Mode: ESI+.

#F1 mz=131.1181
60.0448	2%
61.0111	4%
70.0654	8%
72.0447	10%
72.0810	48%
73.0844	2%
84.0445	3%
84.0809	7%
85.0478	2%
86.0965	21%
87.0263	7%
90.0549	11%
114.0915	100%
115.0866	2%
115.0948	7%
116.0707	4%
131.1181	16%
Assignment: [M+H]+ of N-acetylputrescine (C6H14N2O); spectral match. CC(=O)NCCCCN. Belongs to Carboximidic acids and derivatives. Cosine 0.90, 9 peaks. RT = 15 s.
Fragment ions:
- 60.0448 C2H6NO+ (C4H9N lost)
- 72.0447 C3H6NO+ (C3H9N lost)
- 72.0810 C4H10N+ from *CCCCN
- 84.0809 C5H10N+ (CH5NO lost)
- 86.0965 C5H12N+ (CH3NO lost)
- 114.0915 C6H12NO+ (NH3 lost)
- 115.0866 C5H11N2O+ (CH4 lost)
- 131.1181 C6H15N2O+ (precursor)

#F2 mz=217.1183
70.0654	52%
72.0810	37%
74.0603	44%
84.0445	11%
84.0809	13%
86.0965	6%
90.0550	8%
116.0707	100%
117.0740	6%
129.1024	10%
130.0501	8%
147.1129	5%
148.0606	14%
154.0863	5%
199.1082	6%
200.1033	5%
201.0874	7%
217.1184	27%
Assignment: Likely formula C9H16N2O4 ([M+H]+, ion C9H17N2O4+). Likely class: Carboxylic acids and derivatives. Estimated probability 0.98. RT = 16 s.
Fragment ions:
- 70.0654 C4H8N+ (C5H9NO4 lost)
- 72.0810 C4H10N+ (C5H7NO4 lost)
- 74.0603 C3H8NO+ (C6H9NO3 lost)
- 84.0445 C4H6NO+ (C5H11NO3 lost)
- 84.0809 C5H10N+ (C4H7NO4 lost)
- 86.0965 C5H12N+ (C4H5NO4 lost)
- 90.0550 C3H8NO2+ (C6H9NO2 lost)
- 116.0707 C5H10NO2+ (C4H7NO2 lost)
- 129.1024 C6H13N2O+ (C3H4O3 lost)
- 130.0501 C5H8NO3+ (C4H9NO lost)
- 147.1129 C6H15N2O2+ (C3H2O2 lost)
- 148.0606 C5H10NO4+ (C4H7N lost)
- 154.0863 C8H12NO2+ (CH5NO2 lost)
- 199.1082 C9H15N2O3+ (H2O lost)
- 201.0874 C8H13N2O4+ (CH4 lost)
- 217.1184 C9H17N2O4+ (precursor)

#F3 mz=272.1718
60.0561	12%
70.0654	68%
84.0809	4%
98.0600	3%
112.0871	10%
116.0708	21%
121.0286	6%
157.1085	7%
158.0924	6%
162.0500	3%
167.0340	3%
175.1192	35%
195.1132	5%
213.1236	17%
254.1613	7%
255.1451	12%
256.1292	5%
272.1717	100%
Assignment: Neutral formula C11H21N5O3 ([M+H]+); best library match Prolylarginine, SMILES N=C(N)NCCCC(NC(=O)C1CCCN1)C(=O)O. No standard was run, so an isomer is possible. RT = 18 s.
Fragment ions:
- 70.0654 C4H8N+ pyrrolinium (proline/pyrrolidine immonium)
- 84.0809 C5H10N+ (C6H12N4O3 lost)
- 98.0600 C5H8NO+ from *C(=O)C1CCCN1
- 112.0871 C5H10N3+ (C6H12N2O3 lost)
- 116.0708 C5H10NO2+ (C6H12N4O lost)
- 157.1085 C6H13N4O+ (C5H9NO2 lost)
- 158.0924 C6H12N3O2+ from *C(CCCNC(=N)N)C(=O)O
- 175.1192 C6H15N4O2+ from *NC(CCCNC(=N)N)C(=O)O
- 195.1132 C10H15N2O2+ (CH7N3O lost)
- 213.1236 C10H17N2O3+ from *CCCC(NC(=O)C1CCCN1)C(=O)O
- 254.1613 C11H20N5O2+ (H2O lost)
- 255.1451 C11H19N4O3+ (NH3 lost)
- 272.1717 C11H22N5O3+ (precursor)

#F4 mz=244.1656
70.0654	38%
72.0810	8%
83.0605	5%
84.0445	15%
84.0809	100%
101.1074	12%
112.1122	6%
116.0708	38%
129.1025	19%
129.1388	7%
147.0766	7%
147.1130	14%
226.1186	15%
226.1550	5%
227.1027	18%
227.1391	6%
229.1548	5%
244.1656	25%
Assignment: Tentative: Lysylproline (C11H21N3O3, [M+H]+), NCCCCC(N)C(=O)N1CCCC1C(=O)O, or a close isomer. Compound class: Organic acids and derivatives / Carboxylic acids and derivatives. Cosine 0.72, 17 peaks. RT = 18 s.
Fragment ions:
- 70.0654 C4H8N+ (C7H14N2O3 lost)
- 72.0810 C4H10N+ (C7H12N2O3 lost)
- 84.0445 C4H6NO+ (C7H16N2O2 lost)
- 84.0809 C5H10N+ (C6H12N2O3 lost)
- 101.1074 C5H13N2+ (C6H9NO3 lost)
- 116.0708 C5H10NO2+ (C6H12N2O lost)
- 129.1025 C6H13N2O+ (C5H9NO2 lost)
- 147.1130 C6H15N2O2+ (C5H7NO lost)
- 226.1550 C11H20N3O2+ (H2O lost)
- 227.1391 C11H19N2O3+ (NH3 lost)
- 244.1656 C11H22N3O3+ (precursor)

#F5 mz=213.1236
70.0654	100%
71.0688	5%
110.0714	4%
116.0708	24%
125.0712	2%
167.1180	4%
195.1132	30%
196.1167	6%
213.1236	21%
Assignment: Composition C10H17N2O3+; not identified further. Likely class: Carboxylic acids and derivatives. Estimated probability 1.00. Possibly an in-source product of F3. RT = 18 s.
Fragment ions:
- 70.0654 C4H8N+ (C6H9NO3 lost)
- 116.0708 C5H10NO2+ (C5H7NO lost)
- 195.1132 C10H15N2O2+ (H2O lost)
- 213.1236 C10H17N2O3+ (precursor)

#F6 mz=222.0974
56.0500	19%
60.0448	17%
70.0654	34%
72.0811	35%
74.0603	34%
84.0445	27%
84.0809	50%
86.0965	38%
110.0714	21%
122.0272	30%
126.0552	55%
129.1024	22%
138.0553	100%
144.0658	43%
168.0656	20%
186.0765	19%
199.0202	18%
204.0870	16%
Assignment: Likely formula C8H15NO6 ([M+H]+, ion C8H16NO6+). Likely class: Organooxygen compounds. Estimated probability 0.95. RT = 19 s.
Fragment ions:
- 56.0500 C3H6N+ (C5H10O6 lost)
- 60.0448 C2H6NO+ (C6H10O5 lost)
- 70.0654 C4H8N+ (C4H8O6 lost)
- 72.0811 C4H10N+ (C4H6O6 lost)
- 74.0603 C3H8NO+ (C5H8O5 lost)
- 84.0445 C4H6NO+ (C4H10O5 lost)
- 84.0809 C5H10N+ (C3H6O6 lost)
- 86.0965 C5H12N+ (C3H4O6 lost)
- 126.0552 C6H8NO2+ (C2H8O4 lost)
- 138.0553 C7H8NO2+ (CH8O4 lost)
- 144.0658 C6H10NO3+ (C2H6O3 lost)
- 168.0656 C8H10NO3+ (3 H2O lost)
- 186.0765 C8H12NO4+ (2 H2O lost)
- 204.0870 C8H14NO5+ (H2O lost)
Possible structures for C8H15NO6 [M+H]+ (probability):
- N-Acetyl-D-Mannosamine, CC(=O)NC(C=O)C(O)C(O)C(O)CO 0.11
- N-acetylglucosamine, CC(=O)NC1C(O)OC(CO)C(O)C1O 0.06
- none of these 0.83

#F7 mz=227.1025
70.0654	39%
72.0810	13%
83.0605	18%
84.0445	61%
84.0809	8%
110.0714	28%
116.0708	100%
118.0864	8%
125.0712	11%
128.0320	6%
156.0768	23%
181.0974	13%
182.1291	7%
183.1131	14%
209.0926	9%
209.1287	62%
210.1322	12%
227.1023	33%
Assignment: Composition C10H15N2O4+; not identified further. Likely class: Carboxylic acids and derivatives. Estimated probability 1.00. RT = 20 s.
Fragment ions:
- 70.0654 C4H8N+ (C6H7NO4 lost)
- 72.0810 C4H10N+ (C6H5NO4 lost)
- 83.0605 C4H7N2+ (C6H8O4 lost)
- 84.0445 C4H6NO+ (C6H9NO3 lost)
- 84.0809 C5H10N+ (C5H5NO4 lost)
- 116.0708 C5H10NO2+ (C5H5NO2 lost)
- 118.0864 C5H12NO2+ (C5H3NO2 lost)
- 125.0712 C6H9N2O+ (C4H6O3 lost)
- 181.0974 C9H13N2O2+ (CH2O2 lost)
- 183.1131 C9H15N2O2+ (CO2 lost)
- 209.0926 C10H13N2O3+ (H2O lost)
- 227.1023 C10H15N2O4+ (precursor)

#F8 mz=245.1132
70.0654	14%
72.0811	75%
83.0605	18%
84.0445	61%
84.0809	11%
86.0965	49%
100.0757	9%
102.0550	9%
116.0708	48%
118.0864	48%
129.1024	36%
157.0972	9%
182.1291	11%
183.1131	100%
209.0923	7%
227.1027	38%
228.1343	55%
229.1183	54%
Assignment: Likely formula C10H16N2O5 ([M+H]+, ion C10H17N2O5+). Likely class: Carboxylic acids and derivatives. Estimated probability 0.98. RT = 21 s.
Fragment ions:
- 70.0654 C4H8N+ (C6H9NO5 lost)
- 72.0811 C4H10N+ (C6H7NO5 lost)
- 83.0605 C4H7N2+ (C6H10O5 lost)
- 84.0445 C4H6NO+ (C6H11NO4 lost)
- 84.0809 C5H10N+ (C5H7NO5 lost)
- 86.0965 C5H12N+ (C5H5NO5 lost)
- 100.0757 C5H10NO+ (C5H7NO4 lost)
- 102.0550 C4H8NO2+ (C6H9NO3 lost)
- 116.0708 C5H10NO2+ (C5H7NO3 lost)
- 118.0864 C5H12NO2+ (C5H5NO3 lost)
- 129.1024 C6H13N2O+ (C4H4O4 lost)
- 157.0972 C7H13N2O2+ (C3H4O3 lost)
- 183.1131 C9H15N2O2+ (CH2O3 lost)
- 209.0923 C10H13N2O3+ (2 H2O lost)
- 227.1027 C10H15N2O4+ (H2O lost)
Possible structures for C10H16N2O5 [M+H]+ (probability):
- Glu-Pro, NC(CCC(=O)O)C(=O)N1CCCC1C(=O)O 0.10
- none of these 0.90

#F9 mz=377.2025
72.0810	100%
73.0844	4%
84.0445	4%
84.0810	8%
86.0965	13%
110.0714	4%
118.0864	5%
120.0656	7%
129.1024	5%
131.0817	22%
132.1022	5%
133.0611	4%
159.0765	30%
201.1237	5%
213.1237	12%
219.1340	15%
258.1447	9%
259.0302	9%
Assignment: Likely formula C15H28N4O7 ([M+H]+, ion C15H29N4O7+). Estimated probability 0.95. RT = 23 s.
Fragment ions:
- 72.0810 C4H10N+
- 84.0810 C5H10N+
- 86.0965 C5H12N+
- 118.0864 C5H12NO2+
- 120.0656 C4H10NO3+
- 129.1024 C6H13N2O+
- 131.0817 C5H11N2O2+
- 132.1022 C6H14NO2+
- 133.0611 C4H9N2O3+
- 159.0765 C6H11N2O3+
- 201.1237 C9H17N2O3+ (C6H12N2O4 lost)
- 213.1237 C10H17N2O3+ (C5H12N2O4 lost)
- 219.1340 C9H19N2O4+ (C6H10N2O3 lost)
- 258.1447 C11H20N3O4+ (C4H9NO3 lost)
Possible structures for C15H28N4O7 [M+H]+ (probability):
- CC(NC(=O)C(N)CO)C(=O)NC(C(=O)NC(C(=O)O)C(C)O)C(C)C (in silico) 0.15
- none of these 0.85

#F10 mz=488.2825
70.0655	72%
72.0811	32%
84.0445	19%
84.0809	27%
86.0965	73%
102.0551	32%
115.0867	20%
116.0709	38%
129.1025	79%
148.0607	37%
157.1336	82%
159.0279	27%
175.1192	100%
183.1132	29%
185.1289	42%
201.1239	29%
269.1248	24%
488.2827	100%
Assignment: Likely formula C20H37N7O7 ([M+H]+, ion C20H38N7O7+). Estimated probability 0.93. RT = 23 s.
Fragment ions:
- 70.0655 C4H8N+
- 72.0811 C4H10N+
- 84.0445 C4H6NO+
- 84.0809 C5H10N+
- 86.0965 C5H12N+
- 102.0551 C4H8NO2+
- 115.0867 C5H11N2O+
- 116.0709 C5H10NO2+
- 129.1025 C6H13N2O+
- 148.0607 C5H10NO4+
- 157.1336 C8H17N2O+
- 159.0279 C4H5N3O4+•
- 175.1192 C6H15N4O2+
- 183.1132 C9H15N2O2+
- 185.1289 C9H17N2O2+
- 201.1239 C9H17N2O3+
- 269.1248 C11H17N4O4+
- 488.2827 C20H38N7O7+ (precursor)

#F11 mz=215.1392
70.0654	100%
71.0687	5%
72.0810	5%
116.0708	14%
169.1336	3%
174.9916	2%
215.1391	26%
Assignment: H-Pro-Val-OH, C10H18N2O3, [M+H]+, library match (level 2). SMILES CC(C)C(NC(=O)C1CCCN1)C(=O)O A positional isomer or stereoisomer could give the same spectrum. Compound class: Organic acids and derivatives / Carboxylic acids and derivatives. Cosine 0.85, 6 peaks. RT = 24 s.
Fragment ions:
- 70.0654 C4H8N+ pyrrolinium (proline/pyrrolidine immonium)
- 72.0810 C4H10N+ valine immonium
- 116.0708 C5H10NO2+ from *NC(C(=O)O)C(C)C
- 169.1336 C9H17N2O+ (CH2O2 lost)
- 215.1391 C10H19N2O3+ (precursor)

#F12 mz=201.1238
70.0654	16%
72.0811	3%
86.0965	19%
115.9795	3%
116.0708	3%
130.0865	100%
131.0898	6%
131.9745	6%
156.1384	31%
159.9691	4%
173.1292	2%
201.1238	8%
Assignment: Composition C9H17N2O3+; not identified further. Estimated probability 0.99. RT = 29 s.
Fragment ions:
- 70.0654 C4H8N+ (C5H9NO3 lost)
- 86.0965 C5H12N+ (C4H5NO3 lost)
- 130.0865 C6H12NO2+ (C3H5NO lost)
- 201.1238 C9H17N2O3+ (precursor)

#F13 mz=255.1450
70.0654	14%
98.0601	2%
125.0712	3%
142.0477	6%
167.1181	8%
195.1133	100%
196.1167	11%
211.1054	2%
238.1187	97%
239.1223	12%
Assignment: Likely formula C11H18N4O3 ([M+H]+, ion C11H19N4O3+). Estimated probability 0.80. RT = 33 s.
Fragment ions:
- 70.0654 C4H8N+ (C7H11N3O3 lost)
- 167.1181 C9H15N2O+ (C2H4N2O2 lost)
- 195.1133 C10H15N2O2+ (CH4N2O lost)
- 238.1187 C11H16N3O3+ (NH3 lost)
Possible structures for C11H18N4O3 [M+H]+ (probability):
- NC(=O)NCCCC1NC(=O)C2CCCN2C1=O (in silico) 0.20
- none of these 0.80

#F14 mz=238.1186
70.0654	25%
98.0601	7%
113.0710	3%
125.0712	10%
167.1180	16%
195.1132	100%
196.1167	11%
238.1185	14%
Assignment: Composition C11H16N3O3+; not identified further. Estimated probability 0.91. RT = 33 s.
Fragment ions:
- 70.0654 C4H8N+ (C7H8N2O3 lost)
- 98.0601 C5H8NO+ (C6H8N2O2 lost)
- 125.0712 C6H9N2O+ (C5H7NO2 lost)
- 167.1180 C9H15N2O+ (C2HNO2 lost)
- 195.1132 C10H15N2O2+ (HNCO lost)
- 238.1185 C11H16N3O3+ (precursor)

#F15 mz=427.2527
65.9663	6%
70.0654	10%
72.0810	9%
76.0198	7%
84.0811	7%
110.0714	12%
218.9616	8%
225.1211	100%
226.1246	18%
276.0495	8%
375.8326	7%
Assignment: Composition C18H36N4NaO6+; not identified further. This ion alone may not settle the call. Estimated probability 0.91. RT = 39 s.
Fragment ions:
- 70.0654 C4H8N+
- 72.0810 C4H10N+
- 84.0811 C5H10N+
- 110.0714 C5H8N3+
- 225.1211 C9H18N2NaO3+

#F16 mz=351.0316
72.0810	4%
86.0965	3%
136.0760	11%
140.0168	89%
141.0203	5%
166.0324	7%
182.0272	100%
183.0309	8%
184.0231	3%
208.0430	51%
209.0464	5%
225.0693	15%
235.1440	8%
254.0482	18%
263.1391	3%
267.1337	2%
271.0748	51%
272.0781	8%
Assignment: Likely formula C11H14N2O7S2 ([M+H]+, ion C11H15N2O7S2+). Likely class: Carboxylic acids and derivatives. Estimated probability 0.98. RT = 41 s.
Fragment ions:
- 72.0810 C4H10N+
- 136.0760 C8H10NO+
- 140.0168 C6H6NOS+
- 166.0324 C8H8NOS+ (C3H7NO6S lost)
- 182.0272 C8H8NO2S+ (C3H7NO5S lost)
- 208.0430 C10H10NO2S+ (CH5NO5S lost)
- 225.0693 C10H13N2O2S+ (CH2O5S lost)
- 254.0482 C11H12NO4S+ (H3NO3S lost)
- 271.0748 C11H15N2O4S+ (SO3 lost)
Possible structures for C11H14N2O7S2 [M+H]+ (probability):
- CC(=O)Nc1ccc(OS(=O)(=O)O)c(SCC(N)C(=O)O)c1 (in silico) 0.20
- none of these 0.80

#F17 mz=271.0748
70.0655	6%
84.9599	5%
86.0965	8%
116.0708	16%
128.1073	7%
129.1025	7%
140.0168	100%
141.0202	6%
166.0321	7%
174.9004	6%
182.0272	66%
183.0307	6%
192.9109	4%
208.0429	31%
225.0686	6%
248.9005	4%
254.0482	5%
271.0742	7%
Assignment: Composition C11H15N2O4S+; not identified further. Likely class: Carboxylic acids and derivatives. Estimated probability 1.00. May be an in-source fragment of F16. RT = 41 s.
Fragment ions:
- 70.0655 C4H8N+
- 86.0965 C5H12N+ (C6H3NO4S lost)
- 116.0708 C5H10NO2+ (C6H5NO2S lost)
- 140.0168 C6H6NOS+ (C5H9NO3 lost)
- 166.0321 C8H8NOS+ (C3H7NO3 lost)
- 182.0272 C8H8NO2S+ (C3H7NO2 lost)
- 208.0429 C10H10NO2S+ (CH5NO2 lost)
- 225.0686 C10H13N2O2S+ (CH2O2 lost)
- 254.0482 C11H12NO4S+ (NH3 lost)
- 271.0742 C11H15N2O4S+ (precursor)

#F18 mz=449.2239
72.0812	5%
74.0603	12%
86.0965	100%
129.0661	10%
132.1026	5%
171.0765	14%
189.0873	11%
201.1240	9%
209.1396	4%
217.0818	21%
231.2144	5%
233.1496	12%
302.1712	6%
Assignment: Likely formula C18H32N4O9 ([M+H]+, ion C18H33N4O9+). Likely class: Polypeptides. Estimated probability 0.98. RT = 47 s.
Fragment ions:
- 72.0812 C4H10N+
- 74.0603 C3H8NO+
- 86.0965 C5H12N+
- 129.0661 C5H9N2O2+
- 132.1026 C6H14NO2+
- 171.0765 C7H11N2O3+
- 189.0873 C7H13N2O4+
- 201.1240 C9H17N2O3+
- 217.0818 C8H13N2O5+
- 233.1496 C10H21N2O4+
- 302.1712 C13H24N3O5+ (C5H9NO4 lost)

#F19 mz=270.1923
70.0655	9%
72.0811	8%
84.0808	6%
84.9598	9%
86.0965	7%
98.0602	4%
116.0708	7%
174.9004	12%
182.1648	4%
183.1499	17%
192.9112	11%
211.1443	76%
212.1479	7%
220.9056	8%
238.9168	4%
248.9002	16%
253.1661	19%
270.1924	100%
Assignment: Likely formula C12H23N5O2 ([M+H]+, ion C12H24N5O2+). Likely class: Carboxylic acids and derivatives. Estimated probability 0.92. RT = 52 s.
Fragment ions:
- 70.0655 C4H8N+
- 72.0811 C4H10N+ (C8H14N4O2 lost)
- 84.0808 C5H10N+ (C7H14N4O2 lost)
- 86.0965 C5H12N+ (C7H12N4O2 lost)
- 98.0602 C5H8NO+ (C7H16N4O lost)
- 116.0708 C5H10NO2+ (C7H14N4 lost)
- 182.1648 C10H20N3+ (C2H4N2O2 lost)
- 183.1499 C10H19N2O+ (C2H5N3O lost)
- 211.1443 C11H19N2O2+ (CH5N3 lost)
- 253.1661 C12H21N4O2+ (NH3 lost)
- 270.1924 C12H24N5O2+ (precursor)
Possible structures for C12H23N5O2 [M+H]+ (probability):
- cyclo(L-Leu-Arg), CC(C)CC1NC(=O)C(CCCNC(=N)N)NC1=O 0.36
- CCC(C)C1NC(=O)C(CCCNC(=N)N)NC1=O (in silico) 0.08
- none of these 0.56

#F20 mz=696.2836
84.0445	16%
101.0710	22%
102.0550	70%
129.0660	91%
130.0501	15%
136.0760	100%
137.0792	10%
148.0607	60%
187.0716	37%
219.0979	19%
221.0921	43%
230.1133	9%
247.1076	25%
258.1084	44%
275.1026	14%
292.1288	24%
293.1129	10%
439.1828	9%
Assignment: Likely formula C29H41N7O13 ([M+H]+, ion C29H42N7O13+). Likely class: Polypeptides. Estimated probability 0.98. RT = 52 s.
Fragment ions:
- 84.0445 C4H6NO+
- 101.0710 C4H9N2O+
- 102.0550 C4H8NO2+
- 129.0660 C5H9N2O2+
- 130.0501 C5H8NO3+
- 136.0760 C8H10NO+
- 148.0607 C5H10NO4+
- 187.0716 C7H11N2O4+
- 219.0979 C8H15N2O5+
- 221.0921 C11H13N2O3+
- 230.1133 C9H16N3O4+
- 247.1076 C13H15N2O3+
- 258.1084 C10H16N3O5+
- 275.1026 C14H15N2O4+
- 292.1288 C14H18N3O4+
- 293.1129 C14H17N2O5+

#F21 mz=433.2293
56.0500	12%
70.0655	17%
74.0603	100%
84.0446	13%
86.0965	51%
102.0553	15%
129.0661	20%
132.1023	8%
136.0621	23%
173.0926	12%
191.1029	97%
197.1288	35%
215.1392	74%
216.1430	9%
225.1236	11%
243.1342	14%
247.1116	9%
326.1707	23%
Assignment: Likely formula C18H32N4O8 ([M+H]+, ion C18H33N4O8+). Estimated probability 0.98. RT = 57 s.
Fragment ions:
- 56.0500 C3H6N+
- 70.0655 C4H8N+
- 74.0603 C3H8NO+
- 84.0446 C4H6NO+
- 86.0965 C5H12N+
- 102.0553 C4H8NO2+
- 129.0661 C5H9N2O2+
- 132.1023 C6H14NO2+
- 173.0926 C7H13N2O3+
- 191.1029 C7H15N2O4+
- 197.1288 C10H17N2O2+
- 215.1392 C10H19N2O3+
- 225.1236 C11H17N2O3+
- 243.1342 C11H19N2O4+ (C7H14N2O4 lost)
- 326.1707 C15H24N3O5+ (C3H9NO3 lost)

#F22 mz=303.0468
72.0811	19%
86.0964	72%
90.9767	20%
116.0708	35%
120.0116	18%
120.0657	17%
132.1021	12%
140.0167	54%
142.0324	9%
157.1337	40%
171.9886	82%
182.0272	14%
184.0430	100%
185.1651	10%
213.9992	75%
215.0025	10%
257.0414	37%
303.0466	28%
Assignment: Likely formula C11H14N2O4S2 ([M+H]+, ion C11H15N2O4S2+). Likely class: Carboxylic acids and derivatives. Estimated probability 0.94. RT = 60 s.
Fragment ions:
- 72.0811 C4H10N+
- 86.0964 C5H12N+
- 116.0708 C5H10NO2+ (C6H5NO2S2 lost)
- 120.0116 C3H6NO2S+ (C8H9NO2S lost)
- 120.0657 C4H10NO3+ (C7H5NOS2 lost)
- 140.0167 C6H6NOS+ (C5H9NO3S lost)
- 142.0324 C6H8NOS+ (C5H7NO3S lost)
- 171.9886 C6H6NOS2+ (C5H9NO3 lost)
- 182.0272 C8H8NO2S+ (C3H7NO2S lost)
- 184.0430 C8H10NO2S+ (C3H5NO2S lost)
- 213.9992 C8H8NO2S2+ (C3H7NO2 lost)
- 257.0414 C10H13N2O2S2+ (CH2O2 lost)
- 303.0466 C11H15N2O4S2+ (precursor)
Possible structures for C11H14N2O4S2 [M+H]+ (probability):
- CC(=O)Nc1ccc(O)c(SSCC(N)C(=O)O)c1 (in silico) 0.19
- CC(=O)Nc1ccc(O)cc1SSCC(N)C(=O)O (in silico) 0.03
- none of these 0.78

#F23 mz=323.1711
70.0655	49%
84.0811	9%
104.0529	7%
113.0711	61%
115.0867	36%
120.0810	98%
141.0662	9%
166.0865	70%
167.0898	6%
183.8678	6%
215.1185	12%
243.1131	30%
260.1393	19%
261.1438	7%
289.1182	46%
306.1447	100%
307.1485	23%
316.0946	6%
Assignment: Likely formula C15H22N4O4 ([M+H]+, ion C15H23N4O4+). Likely class: Carboxylic acids and derivatives. Estimated probability 0.97. RT = 66 s.
Fragment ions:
- 70.0655 C4H8N+
- 84.0811 C5H10N+
- 113.0711 C5H9N2O+
- 115.0867 C5H11N2O+
- 120.0810 C8H10N+
- 141.0662 C6H9N2O2+ (C9H14N2O2 lost)
- 166.0865 C9H12NO2+ (C6H11N3O2 lost)
- 215.1185 C13H15N2O+ (C2H8N2O3 lost)
- 243.1131 C14H15N2O2+ (CH8N2O2 lost)
- 260.1393 C14H18N3O2+ (CH5NO2 lost)
- 306.1447 C15H20N3O4+ (NH3 lost)
Possible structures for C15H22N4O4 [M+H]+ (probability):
- NC(=O)NCCCC(N)C(=O)NC(Cc1ccccc1)C(=O)O (in silico) 0.21
- none of these 0.79

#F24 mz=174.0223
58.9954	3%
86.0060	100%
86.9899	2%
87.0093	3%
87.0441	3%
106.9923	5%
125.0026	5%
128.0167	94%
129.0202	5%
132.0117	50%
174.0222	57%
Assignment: Likely formula C6H7NO3S ([M+H]+, ion C6H8NO3S+). Estimated probability 0.77. RT = 81 s.
Fragment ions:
- 86.0060 C3H4NS+ (C3H4O3 lost)
- 128.0167 C5H6NOS+ (CH2O2 lost)
- 132.0117 C4H6NO2S+ (C2H2O lost)
- 174.0222 C6H8NO3S+ (precursor)
Possible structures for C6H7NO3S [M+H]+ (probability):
- CC(=O)C1=NC(C(=O)O)CS1 (in silico) 0.21
- 7-oxo-4-thia-1-azabicyclo[3.2.0]heptane-2-carboxylic acid, O=C(O)C1CSC2CC(=O)N21 0.07
- none of these 0.72

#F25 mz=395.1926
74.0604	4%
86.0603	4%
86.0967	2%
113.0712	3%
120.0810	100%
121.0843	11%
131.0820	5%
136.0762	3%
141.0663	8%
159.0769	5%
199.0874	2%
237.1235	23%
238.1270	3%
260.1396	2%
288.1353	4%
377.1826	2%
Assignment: Likely formula C18H26N4O6 ([M+H]+, ion C18H27N4O6+). Estimated probability 0.96. RT = 85 s.
Fragment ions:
- 86.0603 C4H8NO+
- 120.0810 C8H10N+
- 131.0820 C5H11N2O2+
- 141.0663 C6H9N2O2+
- 159.0769 C6H11N2O3+
- 237.1235 C12H17N2O3+ (C6H10N2O3 lost)
Possible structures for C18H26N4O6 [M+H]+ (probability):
- CC(NC(=O)C(Cc1ccccc1)NC(=O)C(NC(=O)CN)C(C)O)C(=O)O (in silico) 0.20
- none of these 0.80

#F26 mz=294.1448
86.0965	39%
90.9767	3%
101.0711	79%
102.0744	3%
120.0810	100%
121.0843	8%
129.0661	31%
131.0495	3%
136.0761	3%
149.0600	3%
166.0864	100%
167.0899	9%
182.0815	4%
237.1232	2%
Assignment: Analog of Ala-phe (CC(N)C(=O)NC(Cc1ccccc1)C(=O)O); mass difference +57.0215, +C2H3NO. So [M+H]+ of C14H19N3O4. The link is tentative. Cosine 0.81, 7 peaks. RT = 87 s.
Fragment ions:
- 101.0711 C4H9N2O+ (C10H11NO3 lost)
- 120.0810 C8H10N+ (C6H10N2O4 lost)
- 131.0495 C9H7O+ (C5H13N3O3 lost)
- 136.0761 C8H10NO+ (C6H10N2O3 lost)
- 149.0600 C9H9O2+ (C5H11N3O2 lost)
- 166.0864 C9H12NO2+ (C5H8N2O2 lost)
- 237.1232 C12H17N2O3+ (C2H3NO lost)

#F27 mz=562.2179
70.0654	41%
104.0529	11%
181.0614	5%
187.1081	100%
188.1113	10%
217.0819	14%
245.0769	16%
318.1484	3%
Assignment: Likely formula C22H35N5O10S ([M+H]+, ion C22H36N5O10S+). Estimated probability 0.99. RT = 88 s.
Fragment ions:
- 70.0654 C4H8N+
- 104.0529 C4H10NS+
- 181.0614 C8H9N2O3+
- 187.1081 C8H15N2O3+
- 217.0819 C8H13N2O5+
- 245.0769 C9H13N2O6+
Possible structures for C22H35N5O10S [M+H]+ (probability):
- CSCCC(NC(=O)C(CCC(=O)O)NC(=O)C(N)CC(=O)O)C(=O)N1CCCC1C(=O)NC(C)C(=O)O (in silico) 0.16
- none of these 0.84

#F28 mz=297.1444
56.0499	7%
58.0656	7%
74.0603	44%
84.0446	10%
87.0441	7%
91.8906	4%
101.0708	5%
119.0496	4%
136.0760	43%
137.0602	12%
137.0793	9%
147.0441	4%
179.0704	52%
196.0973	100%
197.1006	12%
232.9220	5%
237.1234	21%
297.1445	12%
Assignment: Likely formula C14H20N2O5 ([M+H]+, ion C14H21N2O5+). Likely class: Carboxylic acids and derivatives. Estimated probability 0.97. RT = 100 s.
Fragment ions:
- 56.0499 C3H6N+
- 58.0656 C3H8N+
- 74.0603 C3H8NO+
- 84.0446 C4H6NO+
- 87.0441 C4H7O2+
- 101.0708 C4H9N2O+ (C10H12O4 lost)
- 119.0496 C8H7O+ (C6H14N2O4 lost)
- 136.0760 C8H10NO+ (C6H11NO4 lost)
- 137.0602 C8H9O2+ (C6H12N2O3 lost)
- 147.0441 C9H7O2+ (C5H14N2O3 lost)
- 179.0704 C10H11O3+ (C4H10N2O2 lost)
- 196.0973 C10H14NO3+ (C4H7NO2 lost)
- 237.1234 C12H17N2O3+ (C2H4O2 lost)
- 297.1445 C14H21N2O5+ (precursor)
Possible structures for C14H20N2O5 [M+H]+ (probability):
- COC(=O)C(Cc1ccc(O)cc1)NC(=O)C(N)C(C)O (in silico) 0.22
- none of these 0.78

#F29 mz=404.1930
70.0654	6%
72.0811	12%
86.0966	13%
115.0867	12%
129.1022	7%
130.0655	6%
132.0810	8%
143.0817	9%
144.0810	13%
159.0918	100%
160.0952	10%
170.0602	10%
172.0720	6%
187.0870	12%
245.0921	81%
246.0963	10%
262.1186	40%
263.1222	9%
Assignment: Likely formula C19H25N5O5 ([M+H]+, ion C19H26N5O5+). Likely class: Polypeptides. Estimated probability 0.97. RT = 131 s.
Fragment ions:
- 70.0654 C4H8N+
- 72.0811 C4H10N+
- 86.0966 C5H12N+
- 115.0867 C5H11N2O+
- 129.1022 C6H13N2O+
- 130.0655 C9H8N+
- 132.0810 C9H10N+
- 143.0817 C6H11N2O2+
- 144.0810 C10H10N+
- 159.0918 C10H11N2+
- 170.0602 C11H8NO+
- 172.0720 C6H10N3O3+
- 187.0870 C11H11N2O+
- 245.0921 C13H13N2O3+ (C6H13N3O2 lost)
- 262.1186 C13H16N3O3+ (C6H10N2O2 lost)
Possible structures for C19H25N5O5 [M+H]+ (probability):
- CC(N)C(=O)NC(C)C(=O)NC(Cc1c[nH]c2ccccc12)C(=O)NCC(=O)O (in silico) 0.22
- none of these 0.78

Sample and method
Sample origin: Homo sapiens
MS platform: Q Exactive
Preparation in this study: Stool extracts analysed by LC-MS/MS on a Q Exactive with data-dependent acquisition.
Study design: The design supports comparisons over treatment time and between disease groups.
Sample metadata: material: feces; time: week 3; clinical group: inflammatory bowel disease
Title: Untargeted Metabolomics Samples UCSD
